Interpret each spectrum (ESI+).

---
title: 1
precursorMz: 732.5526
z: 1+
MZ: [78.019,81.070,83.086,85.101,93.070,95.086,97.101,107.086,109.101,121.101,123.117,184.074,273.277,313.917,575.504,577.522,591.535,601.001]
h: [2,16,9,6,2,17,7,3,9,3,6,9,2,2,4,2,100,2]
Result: Ion formula C40H79NO8P+; adduct and structure open. Confidence 1.00. tR 1196 s.
Peaks: 81.070: C6H9+; 83.086: C6H11+; 85.101: C6H13+; 95.086: C7H11+; 97.101: C7H13+; 109.101: C8H13+; 123.117: C9H15+; 184.074: C5H15NO4P+; 591.535: C38H71O4+

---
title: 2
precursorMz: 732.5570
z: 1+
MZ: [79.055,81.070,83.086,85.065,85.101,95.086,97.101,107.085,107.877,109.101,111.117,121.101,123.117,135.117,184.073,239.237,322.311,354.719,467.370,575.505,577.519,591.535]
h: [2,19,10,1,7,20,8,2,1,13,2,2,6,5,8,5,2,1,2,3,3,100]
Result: Ion formula C40H79NO8P+; adduct and structure open. Likely class: Glycerophospholipids. Confidence 1.00. tR 1187 s.
Peaks: 81.070: C6H9+; 83.086: C6H11+; 85.101: C6H13+; 95.086: C7H11+; 97.101: C7H13+; 109.101: C8H13+; 123.117: C9H15+; 135.117: C10H15+; 184.073: C5H15NO4P+; 239.237: C16H31O+; 591.535: C38H71O4+

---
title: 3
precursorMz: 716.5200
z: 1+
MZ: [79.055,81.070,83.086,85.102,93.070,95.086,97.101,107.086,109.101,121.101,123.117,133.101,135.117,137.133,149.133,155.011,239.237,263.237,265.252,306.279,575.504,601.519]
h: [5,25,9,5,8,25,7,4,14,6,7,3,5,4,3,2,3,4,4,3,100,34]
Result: PE 34:2, C39H74NO8P, [M+H]+; phosphatidylethanolamine by its class-specific fragments. tR 1197 s.
Peaks: 79.055: C6H7+; 81.070: C6H9+; 83.086: C6H11+; 85.102: C6H13+; 93.070: C7H9+; 95.086: C7H11+; 97.101: C7H13+; 107.086: C8H11+; 109.101: C8H13+; 121.101: C9H13+; 123.117: C9H15+; 135.117: C10H15+; 575.504: C37H67O4+

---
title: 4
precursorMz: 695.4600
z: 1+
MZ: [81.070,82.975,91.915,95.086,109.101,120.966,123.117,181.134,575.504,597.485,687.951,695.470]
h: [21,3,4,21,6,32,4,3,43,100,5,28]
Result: Ion C37H69NaO8P+, likely [M+Na]+ of C37H69O8P; structure open. Likely class: Glycerophospholipids. Confidence 0.94. tR 1189 s.
Peaks: 81.070: C6H9+; 95.086: C7H11+; 109.101: C8H13+; 123.117: C9H15+; 575.504: C35H68NaO4+; 597.485: C37H66NaO4+ (H3PO4 lost); 695.470: C37H69NaO8P+ (precursor)

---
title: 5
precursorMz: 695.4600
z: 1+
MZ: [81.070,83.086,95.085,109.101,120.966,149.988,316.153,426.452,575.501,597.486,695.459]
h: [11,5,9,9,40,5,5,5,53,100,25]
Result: Ion C37H69NaO8P+, likely [M+Na]+ of C37H69O8P; structure open. Confidence 0.94. tR 1198 s.
Peaks: 81.070: C6H9+; 83.086: C6H11+; 95.085: C7H11+; 109.101: C8H13+; 575.501: C35H68NaO4+; 597.486: C37H66NaO4+ (H3PO4 lost); 695.459: C37H69NaO8P+ (precursor)

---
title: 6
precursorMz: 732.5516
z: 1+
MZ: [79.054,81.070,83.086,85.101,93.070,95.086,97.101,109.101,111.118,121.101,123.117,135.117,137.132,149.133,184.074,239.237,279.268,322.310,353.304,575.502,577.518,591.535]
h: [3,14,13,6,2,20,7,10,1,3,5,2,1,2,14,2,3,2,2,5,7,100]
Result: Ion formula C40H79NO8P+; adduct and structure open. Likely class: Glycerophospholipids. Confidence 1.00. tR 1184 s.
Peaks: 81.070: C6H9+; 83.086: C6H11+; 85.101: C6H13+; 95.086: C7H11+; 97.101: C7H13+; 109.101: C8H13+; 123.117: C9H15+; 184.074: C5H15NO4P+; 575.502: C37H67O4+; 577.518: C37H69O4+; 591.535: C38H71O4+

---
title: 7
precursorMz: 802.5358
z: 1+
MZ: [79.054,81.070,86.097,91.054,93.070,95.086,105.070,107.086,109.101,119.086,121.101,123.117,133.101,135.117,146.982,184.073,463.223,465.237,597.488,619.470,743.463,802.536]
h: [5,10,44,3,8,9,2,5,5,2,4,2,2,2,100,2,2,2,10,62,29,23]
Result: Ion formula C44H78NNaO8P+; adduct and structure open. Confidence 0.94. tR 1187 s.
Peaks: 79.054: C6H7+; 81.070: C6H9+; 86.097: C5H12N+; 93.070: C7H9+; 95.086: C7H11+; 107.086: C8H11+; 109.101: C8H13+; 121.101: C9H13+; 146.982: C2H5NaO4P+; 743.463: C41H69NaO8P+ (C3H9N lost); 802.536: C44H78NNaO8P+ (precursor)

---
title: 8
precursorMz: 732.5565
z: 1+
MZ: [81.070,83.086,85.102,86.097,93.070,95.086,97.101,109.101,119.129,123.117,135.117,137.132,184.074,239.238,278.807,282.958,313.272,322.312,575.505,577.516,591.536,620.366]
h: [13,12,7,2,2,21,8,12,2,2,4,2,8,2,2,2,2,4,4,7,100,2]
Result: Ion formula C40H79NO8P+; adduct and structure open. Likely class: Glycerophospholipids. Confidence 1.00. tR 1195 s.
Peaks: 81.070: C6H9+; 83.086: C6H11+; 85.102: C6H13+; 95.086: C7H11+; 97.101: C7H13+; 109.101: C8H13+; 184.074: C5H15NO4P+; 591.536: C38H71O4+

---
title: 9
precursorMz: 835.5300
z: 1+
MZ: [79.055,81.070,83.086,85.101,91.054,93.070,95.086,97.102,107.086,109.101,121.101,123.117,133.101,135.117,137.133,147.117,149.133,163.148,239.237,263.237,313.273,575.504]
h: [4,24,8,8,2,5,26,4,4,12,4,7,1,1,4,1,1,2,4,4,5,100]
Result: Ion C43H80O13P+, likely [M+H]+ of C43H79O13P; structure open. Confidence 0.99. tR 1196 s.
Peaks: 79.055: C6H7+; 81.070: C6H9+; 83.086: C6H11+; 85.101: C6H13+; 93.070: C7H9+; 95.086: C7H11+; 109.101: C8H13+; 123.117: C9H15+; 313.273: C19H37O3+; 575.504: C37H67O4+

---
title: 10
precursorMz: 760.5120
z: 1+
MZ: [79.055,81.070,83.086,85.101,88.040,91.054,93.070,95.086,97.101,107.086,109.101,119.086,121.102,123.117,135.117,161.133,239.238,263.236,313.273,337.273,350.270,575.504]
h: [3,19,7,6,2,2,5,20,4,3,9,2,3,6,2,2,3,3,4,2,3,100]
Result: [M+H]+ of PS 34:2, C40H74NO10P (rule-based lipid annotation). tR 1194 s.
Peaks: 81.070: C6H9+; 83.086: C6H11+; 85.101: C6H13+; 93.070: C7H9+; 95.086: C7H11+; 109.101: C8H13+; 123.117: C9H15+; 575.504: C37H67O4+

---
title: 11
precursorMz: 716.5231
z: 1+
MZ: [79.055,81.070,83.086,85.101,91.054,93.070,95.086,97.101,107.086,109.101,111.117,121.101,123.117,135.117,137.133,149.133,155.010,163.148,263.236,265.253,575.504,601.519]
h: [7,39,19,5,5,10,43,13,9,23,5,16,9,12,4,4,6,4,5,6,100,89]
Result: Fragments are those of a phosphatidylethanolamine. Mass fits PE 34:2, C39H74NO8P, as [M+H]+. tR 1185 s.
Peaks: 79.055: C6H7+; 81.070: C6H9+; 83.086: C6H11+; 85.101: C6H13+; 91.054: C7H7+; 93.070: C7H9+; 95.086: C7H11+; 97.101: C7H13+; 107.086: C8H11+; 109.101: C8H13+; 111.117: C8H15+; 121.101: C9H13+; 123.117: C9H15+; 135.117: C10H15+; 137.133: C10H17+; 149.133: C11H17+; 155.010: C3H8O5P+; 163.148: C12H19+; 263.236: C18H31O+; 265.253: C18H33O+; 575.504: C37H67O4+

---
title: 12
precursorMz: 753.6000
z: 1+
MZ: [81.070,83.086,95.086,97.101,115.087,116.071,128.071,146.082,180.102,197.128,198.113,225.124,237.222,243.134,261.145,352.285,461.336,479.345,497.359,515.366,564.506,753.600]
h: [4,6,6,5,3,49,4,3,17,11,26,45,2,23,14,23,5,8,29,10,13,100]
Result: Level 4: C43H80N2O8 | [M+H]+. tR 1194 s.
Peaks: 81.070: C6H9+; 83.086: C6H11+; 95.086: C7H11+; 97.101: C7H13+; 115.087: C5H11N2O+; 116.071: C5H10NO2+; 128.071: C6H10NO2+; 146.082: C6H12NO3+; 180.102: C10H14NO2+; 197.128: C10H17N2O2+; 198.113: C10H16NO3+; 225.124: C11H17N2O3+; 237.222: C16H29O+; 243.134: C11H19N2O4+; 261.145: C11H21N2O5+; 352.285: C21H38NO3+; 497.359: C27H49N2O6+; 753.600: C43H81N2O8+ (precursor)

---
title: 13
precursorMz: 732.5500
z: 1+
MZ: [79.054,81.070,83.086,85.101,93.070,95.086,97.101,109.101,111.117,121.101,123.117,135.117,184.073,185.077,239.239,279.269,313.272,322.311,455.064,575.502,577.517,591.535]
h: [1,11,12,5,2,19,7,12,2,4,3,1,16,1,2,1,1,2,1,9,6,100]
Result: Ion formula C40H79NO8P+; adduct and structure open. Likely class: Glycerophospholipids. Confidence 1.00. tR 1181 s.
Peaks: 81.070: C6H9+; 83.086: C6H11+; 85.101: C6H13+; 95.086: C7H11+; 97.101: C7H13+; 109.101: C8H13+; 121.101: C9H13+; 184.073: C5H15NO4P+; 575.502: C37H67O4+; 577.517: C37H69O4+; 591.535: C38H71O4+

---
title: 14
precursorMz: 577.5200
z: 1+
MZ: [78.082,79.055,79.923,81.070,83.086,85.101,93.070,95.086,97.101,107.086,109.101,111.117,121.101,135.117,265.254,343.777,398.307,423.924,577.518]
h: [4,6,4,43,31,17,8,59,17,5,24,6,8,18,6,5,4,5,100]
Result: Ion formula C37H69O4+; adduct and structure open. Likely class: Glycerolipids. Confidence 1.00. tR 1189 s.
Peaks: 79.055: C6H7+; 81.070: C6H9+; 83.086: C6H11+; 85.101: C6H13+; 93.070: C7H9+; 95.086: C7H11+; 97.101: C7H13+; 107.086: C8H11+; 109.101: C8H13+; 111.117: C8H15+; 121.101: C9H13+; 135.117: C10H15+; 265.254: C18H33O+; 577.518: C37H69O4+ (precursor)

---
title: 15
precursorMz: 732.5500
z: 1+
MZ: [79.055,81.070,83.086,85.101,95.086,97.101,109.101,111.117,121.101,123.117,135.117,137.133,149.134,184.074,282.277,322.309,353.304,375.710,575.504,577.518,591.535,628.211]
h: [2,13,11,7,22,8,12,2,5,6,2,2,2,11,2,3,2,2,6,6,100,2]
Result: Ion formula C40H79NO8P+; adduct and structure open. Likely class: Glycerophospholipids. Confidence 1.00. tR 1189 s.
Peaks: 81.070: C6H9+; 83.086: C6H11+; 85.101: C6H13+; 95.086: C7H11+; 97.101: C7H13+; 109.101: C8H13+; 121.101: C9H13+; 123.117: C9H15+; 184.074: C5H15NO4P+; 575.504: C37H67O4+; 577.518: C37H69O4+; 591.535: C38H71O4+

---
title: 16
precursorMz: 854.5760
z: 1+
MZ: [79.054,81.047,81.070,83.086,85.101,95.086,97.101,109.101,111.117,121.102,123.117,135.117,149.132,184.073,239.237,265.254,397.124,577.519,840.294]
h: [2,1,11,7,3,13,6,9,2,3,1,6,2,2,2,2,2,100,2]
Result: [M+NH4]+ of PI 34:1, C43H81O13P (rule-based lipid annotation). Only the total of carbons and double bonds is known. tR 1184 s.
Peaks: 81.070: C6H9+; 83.086: C6H11+; 95.086: C7H11+; 97.101: C7H13+; 109.101: C8H13+; 135.117: C10H15+; 577.519: C37H69O4+

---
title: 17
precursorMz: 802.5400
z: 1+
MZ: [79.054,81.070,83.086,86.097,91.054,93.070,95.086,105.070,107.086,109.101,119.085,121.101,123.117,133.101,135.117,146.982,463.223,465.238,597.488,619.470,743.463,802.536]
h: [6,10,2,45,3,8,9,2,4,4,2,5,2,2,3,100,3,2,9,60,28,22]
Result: Ion formula C44H78NNaO8P+; adduct and structure open. Likely class: Glycerophospholipids. Confidence 0.94. tR 1192 s.
Peaks: 79.054: C6H7+; 81.070: C6H9+; 86.097: C5H12N+; 93.070: C7H9+; 95.086: C7H11+; 107.086: C8H11+; 121.101: C9H13+; 146.982: C2H5NaO4P+; 743.463: C41H69NaO8P+ (C3H9N lost); 802.536: C44H78NNaO8P+ (precursor)

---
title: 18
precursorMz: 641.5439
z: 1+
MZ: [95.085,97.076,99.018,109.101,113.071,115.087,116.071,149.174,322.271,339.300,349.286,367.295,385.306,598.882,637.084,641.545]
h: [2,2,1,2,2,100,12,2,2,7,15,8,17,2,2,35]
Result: Ion C37H73N2O6+, likely [M+H]+ of C37H72N2O6; structure open. Confidence 0.98. tR 1182 s.
Peaks: 115.087: C5H11N2O+; 116.071: C5H10NO2+; 339.300: C20H39N2O2+; 349.286: C21H37N2O2+; 367.295: C21H39N2O3+; 385.306: C21H41N2O4+; 641.545: C37H73N2O6+ (precursor)

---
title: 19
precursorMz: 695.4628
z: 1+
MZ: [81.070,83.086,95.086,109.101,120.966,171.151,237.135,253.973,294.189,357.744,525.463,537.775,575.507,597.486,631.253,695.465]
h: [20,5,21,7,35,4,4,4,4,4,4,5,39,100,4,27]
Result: Ion C37H69NaO8P+, likely [M+Na]+ of C37H69O8P; structure open. Likely class: Glycerophospholipids. Confidence 0.93. tR 1195 s.
Peaks: 81.070: C6H9+; 83.086: C6H11+; 95.086: C7H11+; 109.101: C8H13+; 525.463: C34H62NaO2+; 597.486: C37H66NaO4+ (H3PO4 lost); 695.465: C37H69NaO8P+ (precursor)

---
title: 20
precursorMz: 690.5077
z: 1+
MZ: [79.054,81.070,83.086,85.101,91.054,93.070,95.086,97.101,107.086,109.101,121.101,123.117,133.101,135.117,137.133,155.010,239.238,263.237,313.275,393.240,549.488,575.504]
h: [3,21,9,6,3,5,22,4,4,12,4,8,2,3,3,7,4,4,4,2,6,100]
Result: Ion formula C37H73NO8P+; adduct and structure open. Likely class: Glycerophospholipids. Confidence 1.00. tR 1187 s.
Peaks: 81.070: C6H9+; 83.086: C6H11+; 85.101: C6H13+; 93.070: C7H9+; 95.086: C7H11+; 109.101: C8H13+; 123.117: C9H15+; 155.010: C3H8O5P+; 549.488: C35H65O4+

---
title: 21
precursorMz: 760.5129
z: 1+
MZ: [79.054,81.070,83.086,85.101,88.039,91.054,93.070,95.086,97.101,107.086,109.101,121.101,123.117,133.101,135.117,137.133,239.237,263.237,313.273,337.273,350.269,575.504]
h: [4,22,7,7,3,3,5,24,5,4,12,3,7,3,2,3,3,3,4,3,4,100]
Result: phosphatidylserine; PS 34:2; C40H74NO10P; [M+H]+. tR 1185 s.
Peaks: 81.070: C6H9+; 83.086: C6H11+; 85.101: C6H13+; 93.070: C7H9+; 95.086: C7H11+; 97.101: C7H13+; 109.101: C8H13+; 123.117: C9H15+; 313.273: C19H37O3+; 350.269: C21H36NO3+; 575.504: C37H67O4+

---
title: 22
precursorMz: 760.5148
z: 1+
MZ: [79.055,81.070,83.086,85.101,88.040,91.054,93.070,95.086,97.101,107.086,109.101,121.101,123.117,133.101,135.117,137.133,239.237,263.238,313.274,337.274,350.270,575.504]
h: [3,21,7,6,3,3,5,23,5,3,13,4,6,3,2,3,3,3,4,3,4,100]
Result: phosphatidylserine; PS 34:2; C40H74NO10P; [M+H]+. tR 1194 s.
Peaks: 81.070: C6H9+; 83.086: C6H11+; 85.101: C6H13+; 93.070: C7H9+; 95.086: C7H11+; 97.101: C7H13+; 109.101: C8H13+; 121.101: C9H13+; 123.117: C9H15+; 313.274: C19H37O3+; 350.270: C21H36NO3+; 575.504: C37H67O4+

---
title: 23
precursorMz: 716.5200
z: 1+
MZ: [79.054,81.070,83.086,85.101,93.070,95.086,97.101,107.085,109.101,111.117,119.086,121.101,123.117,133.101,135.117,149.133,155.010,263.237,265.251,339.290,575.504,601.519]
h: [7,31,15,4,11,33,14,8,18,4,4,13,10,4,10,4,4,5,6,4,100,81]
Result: Level 3: PE 34:2 | C39H74NO8P | [M+H]+. Only the total of carbons and double bonds is known. tR 1186 s.
Peaks: 79.054: C6H7+; 81.070: C6H9+; 83.086: C6H11+; 93.070: C7H9+; 95.086: C7H11+; 97.101: C7H13+; 107.085: C8H11+; 109.101: C8H13+; 121.101: C9H13+; 123.117: C9H15+; 135.117: C10H15+; 155.010: C3H8O5P+; 263.237: C18H31O+; 339.290: C21H39O3+; 575.504: C37H67O4+

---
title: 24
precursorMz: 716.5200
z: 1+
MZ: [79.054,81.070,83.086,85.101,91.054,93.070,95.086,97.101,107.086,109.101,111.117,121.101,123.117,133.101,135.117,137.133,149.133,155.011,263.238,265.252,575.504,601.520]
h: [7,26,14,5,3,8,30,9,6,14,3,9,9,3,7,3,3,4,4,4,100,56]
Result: Level 3: PE 34:2 | C39H74NO8P | [M+H]+. tR 1191 s.
Peaks: 79.054: C6H7+; 81.070: C6H9+; 83.086: C6H11+; 85.101: C6H13+; 93.070: C7H9+; 95.086: C7H11+; 97.101: C7H13+; 107.086: C8H11+; 109.101: C8H13+; 121.101: C9H13+; 123.117: C9H15+; 135.117: C10H15+; 155.011: C3H8O5P+; 265.252: C18H33O+; 575.504: C37H67O4+

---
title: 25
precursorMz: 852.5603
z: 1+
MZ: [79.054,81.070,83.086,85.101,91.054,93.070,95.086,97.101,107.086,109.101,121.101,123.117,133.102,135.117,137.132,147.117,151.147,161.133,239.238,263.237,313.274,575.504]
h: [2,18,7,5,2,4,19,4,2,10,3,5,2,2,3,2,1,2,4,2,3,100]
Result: Fragments are those of a phosphatidylinositol. Mass fits PI 34:2, C43H79O13P, as [M+NH4]+. tR 1196 s.
Peaks: 81.070: C6H9+; 83.086: C6H11+; 85.101: C6H13+; 95.086: C7H11+; 97.101: C7H13+; 109.101: C8H13+; 123.117: C9H15+; 575.504: C37H67O4+

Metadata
Sample origin: Serratia plymuthica
Acquired on: Q-Exactive
Preparation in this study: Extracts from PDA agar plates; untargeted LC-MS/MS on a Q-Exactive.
Study design: Interaction between the fungus Fusarium culmorum and the bacterium Serratia plymuthica grown on PDA agar plates. Extracts from the interaction zone are compared with the monocultures and the medium alone using untargeted metabolomics.
Medium: PDA agar
Treatment: monoculture
Project: Fusarium - Serratia Interaction
Repository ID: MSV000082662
